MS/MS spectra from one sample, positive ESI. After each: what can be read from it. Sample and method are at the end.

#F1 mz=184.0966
strong (>30%): 125.060 [C7H9O2+ loss of C2H5NO] 139.075 [C8H11O2+ loss of CH3NO] 184.096 [precursor]
medium (5-30%): 81.070 [C6H9+ loss of C3H5NO3] 97.065 [C6H9O+ loss of C3H5NO2] 142.050 [C6H8NO3+ loss of C3H6] 157.086 [C8H13O3+ loss of HCN] 166.086 [C9H12NO2+ loss of H2O] 167.070 [C9H11O3+ loss of NH3]
weak (<5%): 55.054 [C4H7+ loss of C5H7NO3] 67.054 [C5H7+ loss of C4H7NO3] 72.081 [C4H10N+ loss of C5H4O3] 83.049 [C5H7O+ loss of C4H7NO2] 93.070 [C7H9+ loss of C2H5NO3] 95.085 [C7H11+ loss of C2H3NO3] 100.076 [C5H10NO+ loss of C4H4O2] 111.044 [C6H7O2+ loss of C3H7NO] 111.080 [C7H11O+ loss of C2H3NO2] 121.065 [C8H9O+ loss of CH5NO2] 121.101 123.044 [C7H7O2+ loss of C2H7NO] 123.080 [C8H11O+ loss of CH3NO2] 124.076 [C7H10NO+ loss of C2H4O2] 140.079 141.055 [C7H9O3+ loss of C2H5N] 142.086 [C7H12NO2+ loss of C2H2O] 165.091 167.106
Call: Likely formula C9H13NO3 ([M+H]+, ion C9H14NO3+). Estimated probability 0.90. RT = 419 s.
Structure candidates for C9H13NO3 [M+H]+, most likely first: 3-Aipta, CC(=O)C1=C(O)C(C(C)C)NC1=O, p=0.15; not listed, p=0.85

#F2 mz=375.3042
strong (>30%): 69.070 [C5H9+] 249.163 [C19H21+ loss of C9H18] 375.303 [precursor]
medium (5-30%): 57.070 [C4H9+] 83.085 [C6H11+] 157.101 [C12H13+] 195.116 [C15H15+ loss of C13H24] 209.132 [C16H17+ loss of C12H22] 223.148 [C17H19+ loss of C11H20] 235.148 [C18H19+ loss of C10H20] 250.170 [C19H22+•] 251.179 [C19H23+ loss of C9H16]
weak (<5%): 55.054 [C4H7+] 81.070 [C6H9+] 95.085 [C7H11+] 109.101 [C8H13+] 159.117 [C12H15+] 183.117 [C14H15+ loss of C14H24] 197.132 [C15H17+ loss of C13H22] 207.117 [C16H15+ loss of C12H24] 211.148 [C16H19+ loss of C12H20] 221.132 [C17H17+ loss of C11H22] 234.140 252.182 277.194 [C21H25+ loss of C7H14] 291.210 [C22H27+ loss of C6H12] 305.226 [C23H29+ loss of C5H10] 335.189
Call: Composition C28H39+; not identified further. Estimated probability 1.00. RT = 422 s

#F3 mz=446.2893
strong (>30%): 138.018 [C6H4NO3+] 186.112 [C9H16NO3+] 214.107 [C10H16NO4+] 243.174 [C17H23O+] 410.268 [C26H36NO3+ loss of 2 H2O] 428.279 [C26H38NO4+ loss of H2O] 446.289 [precursor]
medium (5-30%): 105.070 [C8H9+] 119.085 [C9H11+] 124.039 [C6H6NO2+] 145.101 [C11H13+] 161.132 [C12H17+] 168.102 [C9H14NO2+] 170.117 [C9H16NO2+] 182.117 [C10H16NO2+] 187.148 [C14H19+] 194.081 [C10H12NO3+] 196.097 [C10H14NO3+] 196.133 [C11H18NO2+] 212.092 [C10H14NO4+] 215.111 215.179 [C16H23+] 230.102 [C10H16NO5+] 244.177 356.221 [C22H30NO3+ loss of C4H10O2] 392.258 [C26H34NO2+ loss of 3 H2O] 400.284 [C25H38NO3+ loss of CH2O2] 429.283
Call: Likely formula C26H39NO5 ([M+H]+, ion C26H40NO5+). Estimated probability 0.96. RT = 422 s

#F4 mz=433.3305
strong (>30%): 255.210 [C19H27+ loss of C8H18O4] 273.221 [C19H29O+ loss of C8H16O3] 415.321 [C27H43O3+ loss of H2O]
medium (5-30%): 85.065 [C5H9O+] 113.060 [C6H9O2+] 114.091 119.085 [C9H11+] 145.101 [C11H13+] 147.117 [C11H15+] 159.117 [C12H15+] 161.132 [C12H17+] 215.110 256.214 271.205 [C19H27O+ loss of C8H18O3] 272.209 274.224 357.278 [C24H37O2+ loss of C3H8O2] 414.302 416.323 433.331 [precursor]
weak (<5%): 69.070 81.070 [C6H9+] 95.085 [C7H11+] 121.101 132.102 173.132 [C13H17+] 214.107 317.208
Call: Composition C27H45O4+; not identified further. Estimated probability 1.00. RT = 423 s

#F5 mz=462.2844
strong (>30%): 214.107 [C10H16NO4+]
medium (5-30%): 69.070 [C5H9+] 109.101 [C8H13+] 119.085 [C9H11+] 138.018 [C6H4NO3+] 145.101 [C11H13+] 159.117 [C12H15+] 161.132 [C12H17+] 170.117 [C9H16NO2+] 171.117 [C13H15+] 186.112 [C9H16NO3+] 196.097 [C10H14NO3+] 213.163 [C16H21+] 215.111 215.179 [C16H23+] 231.174 [C16H23O+] 243.174 [C17H23O+] 246.096 [C10H16NO6+] 340.227 [C22H30NO2+ loss of C4H10O4] 356.221 [C22H30NO3+ loss of C4H10O3] 368.221 [C23H30NO3+ loss of C3H10O3] 372.216 [C22H30NO4+ loss of C4H10O2] 392.258 408.252 [C26H34NO3+ loss of 3 H2O] 410.269 426.262 [C26H36NO4+ loss of 2 H2O] 444.273 [C26H38NO5+ loss of H2O] 462.285 [precursor]
Call: Likely formula C26H39NO6 ([M+H]+, ion C26H40NO6+). Estimated probability 0.88. RT = 423 s

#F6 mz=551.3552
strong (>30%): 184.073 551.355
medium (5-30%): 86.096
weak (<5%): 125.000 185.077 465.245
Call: No confident match or formula. RT = 424 s

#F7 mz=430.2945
strong (>30%): 196.133 [C11H18NO2+] 214.107 [C10H16NO4+]
medium (5-30%): 170.117 [C9H16NO2+] 196.097 [C10H14NO3+] 215.110 217.158 [C15H21O+] 224.164 [C13H22NO2+] 384.289 [C25H38NO2+ loss of CH2O2] 394.273 [C26H36NO2+ loss of 2 H2O] 412.284 [C26H38NO3+ loss of H2O] 430.295 [precursor]
weak (<5%): 97.065 119.085 140.034 161.132 [C12H17+] 182.117 [C10H16NO2+] 187.148 [C14H19+] 197.136 225.164 243.174 [C17H23O+ loss of C9H17NO3] 395.277 413.287
Call: Likely formula C26H39NO4 ([M+H]+, ion C26H40NO4+). Estimated probability 0.98. RT = 425 s.
Structure candidates for C26H39NO4 [M+H]+, most likely first: CCC(C)c1c(O)c(C(=O)C2C3C(C)CC(C)CC3C=CC2C2(C)OC2C)c(O)n1C, p=0.47; CC(C)CC1C(=O)C(=C(O)C2C3C(C)CC(C)CC3C=CC2C2(C)OC2C)C(=O)N1C, p=0.15; C=C(C(C)O)C1C=CC2CC(C)CC(C)C2C1C(O)=C1C(=O)C(C(C)CC)N(C)C1=O, p=0.10; CCC(C)C1C(=O)C2(C(=O)C3C4C(C)CC(C)CC4C=CC3C(C)(O)C2C)C(=O)N1C, p=0.09; not listed, p=0.19

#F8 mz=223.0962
strong (>30%): 111.044 [C6H7O2+ loss of C6H8O2] 181.086 [C10H13O3+ loss of C2H2O] 223.096 [precursor]
medium (5-30%): 119.085 [C9H11+ loss of C3H4O4] 135.044 [C8H7O2+ loss of C4H8O2] 145.065 [C10H9O+ loss of C2H6O3] 147.080 [C10H11O+ loss of C2H4O3] 153.091 [C9H13O2+ loss of C3H2O2] 163.075 [C10H11O2+ loss of C2H4O2] 173.059 [C11H9O2+ loss of CH6O2] 177.091 [C11H13O2+ loss of CH2O2] 179.106 [C11H15O2+ loss of CO2] 182.090 191.070 [C11H11O3+ loss of CH4O] 205.086 [C12H13O3+ loss of H2O]
weak (<5%): 81.070 91.054 93.070 95.085 [C7H11+ loss of C5H4O4] 107.085 121.065 149.060 [C9H9O2+ loss of C3H6O2] 149.096 159.969 183.102 183.138 200.972
Call: Composition C12H15O4+; not identified further. Estimated probability 1.00. RT = 425 s

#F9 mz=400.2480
strong (>30%): 170.117 [C9H16NO2+] 214.107 [C10H16NO4+ loss of C14H18] 340.226 [C22H30NO2+ loss of C2H4O2] 382.236 [C24H32NO3+ loss of H2O] 400.246 [precursor]
medium (5-30%): 81.070 [C6H9+] 95.085 [C7H11+] 105.070 [C8H9+] 107.085 [C8H11+] 109.101 [C8H13+] 119.085 [C9H11+] 145.101 [C11H13+] 159.117 [C12H15+] 171.117 [C13H15+] 182.117 [C10H16NO2+] 187.148 [C14H19+] 189.164 196.097 [C10H14NO3+] 196.133 [C11H18NO2+] 200.092 201.095 201.164 [C15H21+ loss of C9H13NO4] 213.127 [C15H17O+ loss of C9H17NO3] 231.138 [C15H19O2+ loss of C9H15NO2] 310.180 [C20H24NO2+ loss of C4H10O2] 354.242 [C23H32NO2+ loss of CH2O2] 364.226 [C24H30NO2+ loss of 2 H2O] 383.239
Call: Level 3: related to the [M+H]+ ion of a known compound, CCC(C)c1c(O)c(C(=O)C2C3C(C)CC(C)CC3C=CC2C2(C)OC2C)c(O)n1C, with -C2H6 (-30.0470 Da). Ion C24H34NO4+, neutral C24H33NO4. The formula is firmer than the structure. RT = 426 s

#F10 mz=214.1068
strong (>30%): 214.107 [precursor]
medium (5-30%): 62.060 [C2H8NO+ loss of C8H8O3] 172.097 [C8H14NO3+ loss of C2H2O]
weak (<5%): 57.070 [C4H9+ loss of C6H7NO4] 67.054 [C5H7+ loss of C5H9NO4] 69.070 [C5H9+ loss of C5H7NO4] 81.070 [C6H9+ loss of C4H7NO4] 83.085 [C6H11+ loss of C4H5NO4] 85.065 [C5H9O+ loss of C5H7NO3] 86.096 [C5H12N+ loss of C5H4O4] 93.070 [C7H9+ loss of C3H7NO4] 95.085 [C7H11+ loss of C3H5NO4] 97.065 [C6H9O+ loss of C4H7NO3] 107.085 [C8H11+ loss of C2H5NO4] 109.101 [C8H13+ loss of C2H3NO4] 135.117 140.034 [C6H6NO3+ loss of C4H10O] 145.101 155.070 161.132 173.100 173.132 179.143 196.096 [C10H14NO3+ loss of H2O] 196.169 197.153
Call: Composition C10H16NO4+; not identified further. Estimated probability 1.00. RT = 427 s

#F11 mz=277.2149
strong (>30%): 95.085 [C7H11+ loss of C11H18O2] 107.085 [C8H11+ loss of C10H18O2] 163.148 [C12H19+ loss of C6H10O2] 217.195 [C16H25+ loss of C2H4O2] 277.216 [precursor]
medium (5-30%): 67.054 [C5H7+] 69.070 [C5H9+] 81.070 [C6H9+ loss of C12H20O2] 93.070 [C7H9+ loss of C11H20O2] 105.070 [C8H9+ loss of C10H20O2] 109.065 [C7H9O+ loss of C11H20O] 109.101 [C8H13+ loss of C10H16O2] 119.085 [C9H11+ loss of C9H18O2] 121.101 123.117 [C9H15+ loss of C9H14O2] 133.101 [C10H13+ loss of C8H16O2] 135.117 [C10H15+ loss of C8H14O2] 145.101 [C11H13+ loss of C7H16O2] 147.117 [C11H15+ loss of C7H14O2] 149.132 [C11H17+ loss of C7H12O2] 159.117 [C12H15+ loss of C6H14O2] 161.132 [C12H17+ loss of C6H12O2] 171.117 187.148 [C14H19+ loss of C4H10O2] 205.158 [C14H21O+ loss of C4H8O] 235.169 [C15H23O2+ loss of C3H6] 241.195 [C18H25+ loss of 2 H2O] 259.205 [C18H27O+ loss of H2O]
Call: Composition C18H29O2+; not identified further. Estimated probability 1.00. RT = 428 s

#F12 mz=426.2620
strong (>30%): 69.070 [C5H9+] 81.070 [C6H9+] 95.085 [C7H11+] 133.101 [C10H13+] 170.117 [C9H16NO2+] 214.107 [C10H16NO4+] 324.326 325.177 382.274 [C25H36NO2+ loss of CO2] 408.252 [C26H34NO3+ loss of H2O] 426.262 [precursor]
medium (5-30%): 83.085 [C6H11+] 93.070 [C7H9+] 107.085 [C8H11+] 109.101 [C8H13+] 121.101 123.117 [C9H15+] 157.101 [C12H13+] 196.097 [C10H14NO3+] 213.163 [C16H21+] 231.174 [C16H23O+ loss of C10H13NO3] 241.158 [C17H21O+ loss of C9H15NO3] 255.174 [C18H23O+ loss of C8H13NO3] 267.174 [C19H23O+ loss of C7H13NO3] 269.190 [C19H25O+ loss of C7H11NO3] 283.169 [C19H23O2+ loss of C7H13NO2] 349.252 [C25H33O+ loss of CH3NO3] 367.262 [C25H35O2+ loss of CHNO2]
Call: Composition C26H36NO4+; not identified further. Estimated probability 0.98. RT = 428 s

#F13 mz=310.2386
strong (>30%): 69.034 [C4H5O+] 69.070 [C5H9+] 71.049 [C4H7O+] 86.060 [C4H8NO+] 95.085 [C7H11+] 109.101 [C8H13+] 250.216 [C16H28NO+ loss of C2H4O2] 310.238 [precursor]
medium (5-30%): 55.055 [C4H7+] 57.070 [C4H9+] 67.054 [C5H7+] 68.050 [C4H6N+] 71.086 [C5H11+] 81.070 [C6H9+] 83.085 [C6H11+] 84.044 [C4H6NO+] 93.070 [C7H9+] 97.101 [C7H13+] 98.060 [C5H8NO+] 100.076 [C5H10NO+] 107.085 [C8H11+] 123.117 [C9H15+ loss of C9H17NO3] 125.096 [C8H13O+ loss of C10H19NO2] 158.081 [C7H12NO3+ loss of C11H20] 232.206 [C16H26N+ loss of C2H6O3] 240.196 [C14H26NO2+ loss of C4H6O] 292.227 [C18H30NO2+ loss of H2O] 293.209
Call: Composition C18H32NO3+; not identified further. Estimated probability 0.99. RT = 431 s

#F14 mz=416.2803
strong (>30%): 119.085 [C9H11+] 156.102 [C8H14NO2+] 161.132 [C12H17+] 170.117 [C9H16NO2+] 200.092 [C9H14NO4+] 214.107 [C10H16NO4+] 398.269 [C25H36NO3+ loss of H2O] 416.281 [precursor]
medium (5-30%): 58.065 [C3H8N+] 69.070 [C5H9+] 81.070 [C6H9+] 95.085 [C7H11+] 105.070 [C8H9+] 107.085 [C8H11+] 109.101 [C8H13+] 121.101 145.101 [C11H13+] 147.117 [C11H15+] 159.117 [C12H15+] 168.102 [C9H14NO2+] 182.117 [C10H16NO2+] 215.179 [C16H23+] 271.205 [C19H27O+ loss of C6H11NO3] 272.208 273.212 344.222 [C21H30NO3+ loss of C4H8O] 380.259 [C25H34NO2+ loss of 2 H2O] 399.274
Call: Likely formula C25H37NO4 ([M+H]+, ion C25H38NO4+). Estimated probability 0.95. RT = 431 s.
Structure candidates for C25H37NO4 [M+H]+, most likely first: CC1CC(C)C2C(C=CC(C3(C)OC3C)C2C(=O)C2=C(O)C(C(C)C)N(C)C2=O)C1, p=0.38; CCC(C)C1C(=O)C(=C(O)C2C(C3OC3C)C(C)=CC3CCCC(C)C32)C(=O)N1C, p=0.05; not listed, p=0.57

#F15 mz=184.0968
strong (>30%): 125.060 [C7H9O2+ loss of C2H5NO] 139.075 [C8H11O2+ loss of CH3NO] 184.096 [precursor]
medium (5-30%): 97.065 [C6H9O+ loss of C3H5NO2] 142.050 [C6H8NO3+ loss of C3H6] 157.086 [C8H13O3+ loss of HCN] 166.086 [C9H12NO2+ loss of H2O] 167.070 [C9H11O3+ loss of NH3]
weak (<5%): 55.054 [C4H7+ loss of C5H7NO3] 67.054 [C5H7+ loss of C4H7NO3] 72.081 [C4H10N+ loss of C5H4O3] 81.070 [C6H9+ loss of C3H5NO3] 83.049 [C5H7O+ loss of C4H7NO2] 93.070 [C7H9+ loss of C2H5NO3] 95.085 [C7H11+ loss of C2H3NO3] 100.076 [C5H10NO+ loss of C4H4O2] 107.049 [C7H7O+ loss of C2H7NO2] 111.044 [C6H7O2+ loss of C3H7NO] 111.080 [C7H11O+ loss of C2H3NO2] 121.065 [C8H9O+ loss of CH5NO2] 121.101 123.044 [C7H7O2+ loss of C2H7NO] 123.080 [C8H11O+ loss of CH3NO2] 124.076 [C7H10NO+ loss of C2H4O2] 141.054 [C7H9O3+ loss of C2H5N] 142.086 [C7H12NO2+ loss of C2H2O] 165.091 167.107
Call: Likely formula C9H13NO3 ([M+H]+, ion C9H14NO3+). Estimated probability 0.93. RT = 432 s.
Structure candidates for C9H13NO3 [M+H]+, most likely first: 3-Aipta, CC(=O)C1=C(O)C(C(C)C)NC1=O, p=0.20; not listed, p=0.80

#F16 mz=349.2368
strong (>30%): 161.132 [C12H17+ loss of C9H16O4] 169.101 [C13H13+ loss of C8H20O4] 189.127 [C13H17O+ loss of C8H16O3] 239.179 [C18H23+ loss of C3H10O4] 243.174 [C17H23O+ loss of C4H10O3] 257.190 [C18H25O+ loss of C3H8O3] 261.185 [C17H25O2+ loss of C4H8O2] 285.184 [C19H25O2+ loss of C2H8O2] 331.226 [C21H31O3+ loss of H2O]
medium (5-30%): 95.085 [C7H11+] 105.070 [C8H9+] 107.085 [C8H11+] 109.101 [C8H13+] 119.085 [C9H11+] 145.101 [C11H13+] 147.117 [C11H15+] 155.085 [C12H11+ loss of C9H22O4] 159.117 [C12H15+ loss of C9H18O4] 163.148 [C12H19+ loss of C9H14O4] 171.116 [C13H15+ loss of C8H18O4] 173.132 [C13H17+ loss of C8H16O4] 185.132 [C14H17+ loss of C7H16O4] 187.112 [C13H15O+ loss of C8H18O3] 215.179 [C16H23+ loss of C5H10O4] 225.163 229.195 [C17H25+ loss of C4H8O4] 303.195 [C19H27O3+ loss of C2H6O] 313.216 [C21H29O2+ loss of 2 H2O]
Call: Composition C21H33O4+; not identified further. Estimated probability 1.00. RT = 433 s

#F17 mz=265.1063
strong (>30%): 139.039 [C7H7O3+ loss of C7H10O2] 168.078 [C9H12O3+•] 203.106 [C13H15O2+ loss of CH2O3] 265.107 [precursor]
medium (5-30%): 67.054 [C5H7+ loss of C9H10O5] 69.070 [C5H9+ loss of C9H8O5] 81.070 [C6H9+ loss of C8H8O5] 83.049 [C5H7O+ loss of C9H10O4] 83.085 [C6H11+ loss of C8H6O5] 86.060 95.085 [C7H11+ loss of C7H6O5] 96.089 97.101 [C7H13+ loss of C7H4O5] 107.085 [C8H11+ loss of C6H6O5] 109.101 [C8H13+ loss of C6H4O5] 110.104 121.101 123.117 135.044 [C8H7O2+ loss of C6H10O3] 135.080 [C9H11O+ loss of C5H6O4] 135.117 [C10H15+ loss of C4H2O5] 139.075 [C8H11O2+ loss of C6H6O3] 159.080 [C11H11O+ loss of C3H6O4] 167.070 [C9H11O3+ loss of C5H6O2] 169.081 191.106 [C12H15O2+ loss of C2H2O3] 219.101 [C13H15O3+ loss of CH2O2] 247.096 [C14H15O4+ loss of H2O]
Call: Composition C14H17O5+; not identified further. Estimated probability 1.00. RT = 435 s

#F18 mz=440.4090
strong (>30%): 283.263 [C18H35O2+ loss of C9H19NO] 340.320 [C21H42NO2+ loss of C6H12O] 440.409 [precursor]
medium (5-30%): 62.060 [C2H8NO+] 85.065 [C5H9O+] 102.091 [C5H12NO+] 300.289 [C18H38NO2+ loss of C9H16O] 341.324
weak (<5%): 57.070 [C4H9+] 81.070 [C6H9+] 84.081 [C5H10N+] 123.117 [C9H15+] 284.266
Call: Likely formula C27H53NO3 ([M+H]+, ion C27H54NO3+). Class: Fatty Acyls. Estimated probability 0.98. RT = 437 s.
Structure candidates for C27H53NO3 [M+H]+, most likely first: CCCCCCCCCCCCCCCC(=O)OCCN1C(C)(C)CC(O)CC1(C)C (in silico), p=0.20; not listed, p=0.80

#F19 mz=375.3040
strong (>30%): 69.070 [C5H9+] 375.304 [precursor]
medium (5-30%): 57.070 [C4H9+] 83.085 [C6H11+] 157.101 [C12H13+] 209.132 [C16H17+ loss of C12H22] 223.148 [C17H19+ loss of C11H20] 235.148 [C18H19+ loss of C10H20] 249.163 [C19H21+ loss of C9H18] 250.171 [C19H22+•] 251.179 [C19H23+ loss of C9H16] 360.281 [C27H36+•]
weak (<5%): 55.055 [C4H7+] 81.070 [C6H9+] 95.085 [C7H11+] 102.091 107.085 [C8H11+] 109.101 [C8H13+] 123.117 [C9H15+] 195.117 [C15H15+ loss of C13H24] 197.132 [C15H17+ loss of C13H22] 211.148 [C16H19+ loss of C12H20] 214.107 221.132 [C17H17+ loss of C11H22] 234.140 291.210 [C22H27+ loss of C6H12] 305.226 [C23H29+ loss of C5H10] 345.257 [C26H33+ loss of C2H6]
Call: Composition C28H39+; not identified further. Estimated probability 1.00. RT = 437 s

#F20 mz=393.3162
strong (>30%): 69.070 [C5H9+] 83.085 [C6H11+] 393.316 [precursor]
medium (5-30%): 57.070 [C4H9+] 71.085 [C5H11+] 81.070 [C6H9+] 95.085 [C7H11+] 107.085 [C8H11+] 109.101 [C8H13+] 123.117 [C9H15+] 125.132 [C9H17+] 131.085 [C10H11+] 149.023 155.085 [C12H11+] 157.101 [C12H13+] 175.112 [C12H15O+] 182.118 195.117 [C15H15+ loss of C13H26O] 197.132 [C15H17+ loss of C13H24O] 209.132 [C16H17+ loss of C12H24O] 211.148 [C16H19+ loss of C12H22O] 223.148 [C17H19+ loss of C11H22O] 225.164 [C17H21+ loss of C11H20O] 249.164 [C19H21+ loss of C9H20O] 251.179 [C19H23+ loss of C9H18O] 267.174 [C19H23O+ loss of C9H18] 269.189 [C19H25O+ loss of C9H16] 375.304 [C28H39+ loss of H2O]
Call: Composition C28H41O+; not identified further. Estimated probability 0.97. RT = 437 s

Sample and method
Organism or sample type: Alternaria
Acquired on: Q Exactive
Material: fungal culture extract
Extract: ethyl acetate
Time: 3 weeks
Method: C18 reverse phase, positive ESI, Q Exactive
Study: Chemical and Genetic Fungal Diversity
